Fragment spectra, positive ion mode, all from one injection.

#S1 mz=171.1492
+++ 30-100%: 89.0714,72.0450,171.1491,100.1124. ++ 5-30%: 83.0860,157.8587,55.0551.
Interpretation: C9H19N2O+; most likely C9H18N2O as [M+H]+. No structure assigned. Elutes at 7.4 min.
Fragment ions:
55.0551 C4H7+ (loss of C5H12N2O)
72.0450 C3H6NO+ (loss of C6H13N)
83.0860 C6H11+ (loss of C3H8N2O)
89.0714 C3H9N2O+ (loss of C6H10)
100.1124 C6H14N+ (loss of C3H5NO)
171.1491 C9H19N2O+ precursor

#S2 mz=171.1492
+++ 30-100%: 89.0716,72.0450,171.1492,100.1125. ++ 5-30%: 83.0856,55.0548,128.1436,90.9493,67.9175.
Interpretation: C9H19N2O+; most likely C9H18N2O as [M+H]+. No structure assigned. Elutes at 7.2 min.
Fragment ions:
55.0548 C4H7+ (loss of C5H12N2O)
72.0450 C3H6NO+ (loss of C6H13N)
83.0856 C6H11+ (loss of C3H8N2O)
89.0716 C3H9N2O+ (loss of C6H10)
100.1125 C6H14N+ (loss of C3H5NO)
128.1436 C8H18N+ (loss of HNCO)
171.1492 C9H19N2O+ precursor

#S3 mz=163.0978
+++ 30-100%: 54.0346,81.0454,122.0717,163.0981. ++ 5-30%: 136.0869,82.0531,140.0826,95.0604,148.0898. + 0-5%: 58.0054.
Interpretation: The ion is C8H11N4+. Elutes at 7.3 min.
Fragment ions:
54.0346 C3H4N+ (loss of C5H7N3)
81.0454 C4H5N2+ (loss of C4H6N2)
95.0604 C5H7N2+ (loss of C3H4N2)
122.0717 C6H8N3+ (loss of C2H3N)
136.0869 C7H10N3+ (loss of HCN)
163.0981 C8H11N4+ precursor

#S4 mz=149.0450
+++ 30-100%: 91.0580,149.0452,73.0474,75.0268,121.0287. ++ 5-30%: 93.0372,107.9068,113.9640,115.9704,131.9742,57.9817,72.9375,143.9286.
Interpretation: Unassigned. Elutes at 8.4 min.

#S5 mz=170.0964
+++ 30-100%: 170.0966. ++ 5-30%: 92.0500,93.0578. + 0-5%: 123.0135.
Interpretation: The ion is C12H12N+. Elutes at 7.0 min.
Fragment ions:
92.0500 C6H6N+ (loss of C6H6)
93.0578 C6H7N+•
170.0966 C12H12N+ precursor

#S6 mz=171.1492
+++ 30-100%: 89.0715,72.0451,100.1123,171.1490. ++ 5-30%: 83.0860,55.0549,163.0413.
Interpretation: C9H19N2O+; most likely C9H18N2O as [M+H]+. No structure assigned. Elutes at 7.2 min.
Fragment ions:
55.0549 C4H7+ (loss of C5H12N2O)
72.0451 C3H6NO+ (loss of C6H13N)
83.0860 C6H11+ (loss of C3H8N2O)
89.0715 C3H9N2O+ (loss of C6H10)
100.1123 C6H14N+ (loss of C3H5NO)
171.1490 C9H19N2O+ precursor

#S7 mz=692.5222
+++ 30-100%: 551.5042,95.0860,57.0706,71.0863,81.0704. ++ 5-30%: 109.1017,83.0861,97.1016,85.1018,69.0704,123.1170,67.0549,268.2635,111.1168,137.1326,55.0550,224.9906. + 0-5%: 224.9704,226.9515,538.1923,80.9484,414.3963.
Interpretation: phosphatidylethanolamine; PE 32:0; C37H74NO8P; [M+H]+. Elutes at 8.2 min.
Fragment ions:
55.0550 C4H7+
57.0706 C4H9+
67.0549 C5H7+
69.0704 C5H9+
71.0863 C5H11+
81.0704 C6H9+
83.0861 C6H11+
85.1018 C6H13+
95.0860 C7H11+
97.1016 C7H13+
109.1017 C8H13+
111.1168 C8H15+
123.1170 C9H15+
137.1326 C10H17+
268.2635 C17H34NO+
551.5042 C35H67O4+ (loss of C2H8NO4P)

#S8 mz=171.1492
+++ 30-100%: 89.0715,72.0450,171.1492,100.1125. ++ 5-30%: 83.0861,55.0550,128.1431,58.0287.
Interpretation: C9H19N2O+; most likely C9H18N2O as [M+H]+. No structure assigned. Elutes at 7.3 min.
Fragment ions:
55.0550 C4H7+ (loss of C5H12N2O)
58.0287 C2H4NO+ (loss of C7H15N)
72.0450 C3H6NO+ (loss of C6H13N)
83.0861 C6H11+ (loss of C3H8N2O)
89.0715 C3H9N2O+ (loss of C6H10)
100.1125 C6H14N+ (loss of C3H5NO)
128.1431 C8H18N+ (loss of HNCO)
171.1492 C9H19N2O+ precursor

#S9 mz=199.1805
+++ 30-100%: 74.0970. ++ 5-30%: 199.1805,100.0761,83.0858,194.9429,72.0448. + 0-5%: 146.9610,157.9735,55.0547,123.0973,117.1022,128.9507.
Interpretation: C11H23N2O+; most likely C11H22N2O as [M+H]+. No structure assigned. Likely class: Organic carbonic acids and derivatives. Elutes at 8.7 min.
Fragment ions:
72.0448 C3H6NO+ (loss of C8H17N)
74.0970 C4H12N+ (loss of C7H11NO)
83.0858 C6H11+ (loss of C5H12N2O)
100.0761 C5H10NO+ (loss of C6H13N)
199.1805 C11H23N2O+ precursor
Ranked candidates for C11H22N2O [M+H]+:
20% 3-cyclohexyl-1,1-diethylurea, CCN(CC)C(=O)NC1CCCCC1
80% other

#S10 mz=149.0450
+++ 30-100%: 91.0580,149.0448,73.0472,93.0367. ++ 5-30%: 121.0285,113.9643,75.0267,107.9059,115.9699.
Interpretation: No confident match or formula. Elutes at 8.3 min.

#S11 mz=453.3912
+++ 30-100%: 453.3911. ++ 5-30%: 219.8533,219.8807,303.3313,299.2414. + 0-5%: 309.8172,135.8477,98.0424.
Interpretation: No confident match or formula. Elutes at 7.1 min.

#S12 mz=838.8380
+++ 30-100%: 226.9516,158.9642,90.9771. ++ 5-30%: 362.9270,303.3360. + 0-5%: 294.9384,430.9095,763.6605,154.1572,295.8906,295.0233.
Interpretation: No annotation. Elutes at 8.1 min.

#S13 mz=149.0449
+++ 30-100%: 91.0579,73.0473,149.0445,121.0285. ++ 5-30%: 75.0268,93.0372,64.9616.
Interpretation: Not annotated. Elutes at 8.3 min.

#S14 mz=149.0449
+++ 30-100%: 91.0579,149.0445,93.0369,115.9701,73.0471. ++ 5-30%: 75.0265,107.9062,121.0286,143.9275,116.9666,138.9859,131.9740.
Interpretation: Unknown. Elutes at 8.9 min.

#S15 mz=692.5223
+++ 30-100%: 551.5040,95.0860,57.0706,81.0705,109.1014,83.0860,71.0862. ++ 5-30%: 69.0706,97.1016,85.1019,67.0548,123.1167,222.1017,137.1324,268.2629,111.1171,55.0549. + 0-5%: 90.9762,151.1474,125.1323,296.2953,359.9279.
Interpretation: phosphatidylethanolamine; PE 32:0; C37H74NO8P; [M+H]+. Elutes at 8.3 min.
Fragment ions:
55.0549 C4H7+
57.0706 C4H9+
67.0548 C5H7+
69.0706 C5H9+
71.0862 C5H11+
81.0705 C6H9+
83.0860 C6H11+
85.1019 C6H13+
95.0860 C7H11+
97.1016 C7H13+
109.1014 C8H13+
111.1171 C8H15+
123.1167 C9H15+
137.1324 C10H17+
551.5040 C35H67O4+ (loss of C2H8NO4P)

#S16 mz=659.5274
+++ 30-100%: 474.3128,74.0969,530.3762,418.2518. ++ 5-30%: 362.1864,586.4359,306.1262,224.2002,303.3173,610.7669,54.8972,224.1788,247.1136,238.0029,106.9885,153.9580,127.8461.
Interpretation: Unknown. Elutes at 7.6 min.

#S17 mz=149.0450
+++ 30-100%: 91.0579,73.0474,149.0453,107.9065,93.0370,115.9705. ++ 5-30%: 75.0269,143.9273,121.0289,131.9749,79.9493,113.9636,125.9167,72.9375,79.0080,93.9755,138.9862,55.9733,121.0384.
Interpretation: Unassigned. Elutes at 8.5 min.

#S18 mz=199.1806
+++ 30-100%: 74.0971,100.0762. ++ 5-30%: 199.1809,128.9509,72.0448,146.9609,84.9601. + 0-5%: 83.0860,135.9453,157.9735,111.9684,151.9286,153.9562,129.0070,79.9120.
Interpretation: C11H23N2O+; most likely C11H22N2O as [M+H]+. No structure assigned. Likely class: Organic carbonic acids and derivatives. Elutes at 8.5 min.
Fragment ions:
72.0448 C3H6NO+ (loss of C8H17N)
74.0971 C4H12N+ (loss of C7H11NO)
83.0860 C6H11+ (loss of C5H12N2O)
100.0762 C5H10NO+ (loss of C6H13N)
199.1809 C11H23N2O+ precursor
Ranked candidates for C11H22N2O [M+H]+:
18% 3-cyclohexyl-1,1-diethylurea, CCN(CC)C(=O)NC1CCCCC1
82% other

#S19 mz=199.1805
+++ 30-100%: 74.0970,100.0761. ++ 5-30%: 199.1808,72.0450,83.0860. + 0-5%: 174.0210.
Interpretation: C11H23N2O+; most likely C11H22N2O as [M+H]+. No structure assigned. Likely class: Organic carbonic acids and derivatives. Elutes at 8.2 min.
Fragment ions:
72.0450 C3H6NO+ (loss of C8H17N)
74.0970 C4H12N+ (loss of C7H11NO)
83.0860 C6H11+ (loss of C5H12N2O)
100.0761 C5H10NO+ (loss of C6H13N)
199.1808 C11H23N2O+ precursor
Ranked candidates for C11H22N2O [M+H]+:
20% 3-cyclohexyl-1,1-diethylurea, CCN(CC)C(=O)NC1CCCCC1
80% other

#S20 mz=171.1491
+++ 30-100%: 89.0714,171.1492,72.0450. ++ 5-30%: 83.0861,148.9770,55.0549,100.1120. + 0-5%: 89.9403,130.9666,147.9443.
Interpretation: C9H19N2O+; most likely C9H18N2O as [M+H]+. No structure assigned. Elutes at 8.9 min.
Fragment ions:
55.0549 C4H7+ (loss of C5H12N2O)
72.0450 C3H6NO+ (loss of C6H13N)
83.0861 C6H11+ (loss of C3H8N2O)
89.0714 C3H9N2O+ (loss of C6H10)
100.1120 C6H14N+ (loss of C3H5NO)
171.1492 C9H19N2O+ precursor
Ranked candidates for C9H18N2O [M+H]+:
28% 3-Cyclohexyl-1,1-dimethylurea, CN(C)C(=O)NC1CCCCC1
72% other

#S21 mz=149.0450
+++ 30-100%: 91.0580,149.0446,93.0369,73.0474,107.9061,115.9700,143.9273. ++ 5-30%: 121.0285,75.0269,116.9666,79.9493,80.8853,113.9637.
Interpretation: No confident match or formula. Elutes at 8.7 min.

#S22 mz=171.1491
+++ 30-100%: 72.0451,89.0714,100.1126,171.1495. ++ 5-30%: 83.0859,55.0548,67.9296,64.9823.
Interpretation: C9H19N2O+; most likely C9H18N2O as [M+H]+. No structure assigned. Elutes at 7.1 min.
Fragment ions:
55.0548 C4H7+ (loss of C5H12N2O)
72.0451 C3H6NO+ (loss of C6H13N)
83.0859 C6H11+ (loss of C3H8N2O)
89.0714 C3H9N2O+ (loss of C6H10)
100.1126 C6H14N+ (loss of C3H5NO)
171.1495 C9H19N2O+ precursor

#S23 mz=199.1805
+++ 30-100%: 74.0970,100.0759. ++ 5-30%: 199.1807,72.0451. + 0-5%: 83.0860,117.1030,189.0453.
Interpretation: C11H23N2O+; most likely C11H22N2O as [M+H]+. No structure assigned. Likely class: Organic carbonic acids and derivatives. Elutes at 8.3 min.
Fragment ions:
72.0451 C3H6NO+ (loss of C8H17N)
74.0970 C4H12N+ (loss of C7H11NO)
83.0860 C6H11+ (loss of C5H12N2O)
100.0759 C5H10NO+ (loss of C6H13N)
199.1807 C11H23N2O+ precursor
Ranked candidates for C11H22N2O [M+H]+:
20% 3-cyclohexyl-1,1-diethylurea, CCN(CC)C(=O)NC1CCCCC1
80% other

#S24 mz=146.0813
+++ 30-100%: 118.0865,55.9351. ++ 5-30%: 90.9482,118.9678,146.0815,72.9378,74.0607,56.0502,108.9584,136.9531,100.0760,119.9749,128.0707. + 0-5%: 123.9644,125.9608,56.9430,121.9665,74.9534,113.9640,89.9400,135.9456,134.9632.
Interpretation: The ion is C6H12NO3+. Elutes at 8.4 min.
Fragment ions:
56.0502 C3H6N+ (loss of C3H6O3)
74.0607 C3H8NO+ (loss of C3H4O2)
100.0760 C5H10NO+ (loss of CH2O2)
118.0865 C5H12NO2+ (loss of CO)
128.0707 C6H10NO2+ (loss of H2O)
146.0815 C6H12NO3+ precursor
Ranked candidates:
34% 4-(2-hydroxyethyl)morpholin-2-one, O=C1CN(CCO)CCO1 as [M+H]+
25% Bicine, O=C(O)CN(CCO)CCO as [M+H-H2O]+
41% other

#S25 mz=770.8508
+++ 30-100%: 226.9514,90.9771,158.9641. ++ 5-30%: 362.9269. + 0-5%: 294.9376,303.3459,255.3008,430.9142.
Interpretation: Unassigned. Elutes at 8.1 min.

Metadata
The study covers: Botrytis cinerea, Bacillus subtilis
Acquired on: Q Exactive HF
Study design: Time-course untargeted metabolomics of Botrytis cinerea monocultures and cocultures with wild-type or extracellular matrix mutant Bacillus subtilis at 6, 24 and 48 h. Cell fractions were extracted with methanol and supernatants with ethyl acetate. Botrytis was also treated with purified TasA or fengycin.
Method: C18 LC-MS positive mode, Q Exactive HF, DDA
Study: Botrytis-Bacillus - Interaction
